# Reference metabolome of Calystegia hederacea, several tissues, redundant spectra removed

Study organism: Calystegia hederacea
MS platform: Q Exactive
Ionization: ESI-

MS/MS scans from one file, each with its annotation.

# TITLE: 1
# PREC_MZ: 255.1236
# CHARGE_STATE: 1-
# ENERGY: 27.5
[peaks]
83.050:7 <C5H7O->;95.050:6 <C6H7O->;97.066:27 <C6H9O->;133.102:5 <C10H13->;149.097:5 <C10H13O->
151.113:100 <C10H15O->;152.116:5;183.139:23 <C11H19O2- loss of C2O3>;194.928:3;255.124:32 <C13H19O5- (precursor)>
END
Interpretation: Ion C13H19O5-, likely [M-H]- of C13H20O5; structure open.

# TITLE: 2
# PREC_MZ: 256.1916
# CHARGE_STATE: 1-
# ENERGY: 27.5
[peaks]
74.025:100 <C2H4NO2->;212.202:4 <C13H26NO- loss of CO2>;219.845:4;256.192:48 <C14H26NO3- (precursor)>
END
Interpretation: [M-H]- of C14H27NO3: N-Lauroylglycine, CCCCCCCCCCCC(=O)NCC(=O)O, or an isomer much like it.
Candidates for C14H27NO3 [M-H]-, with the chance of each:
N-Lauroylglycine, CCCCCCCCCCCC(=O)NCC(=O)O, p=94%
something else, p=6%

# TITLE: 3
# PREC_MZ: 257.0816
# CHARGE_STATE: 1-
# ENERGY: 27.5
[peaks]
93.035:8 <C6H5O->;106.042:19 <C7H6O-•>;107.050:40 <C7H7O->;108.022:9 <C6H4O2-•>;121.029:11 <C7H5O2->
138.032:2;213.092:62 <C14H13O2- loss of CO2>;214.095:2;257.082:100 <C15H13O4- (precursor)>
END
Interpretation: Ion C15H13O4-, likely [M-H]- of C15H14O4; structure open.
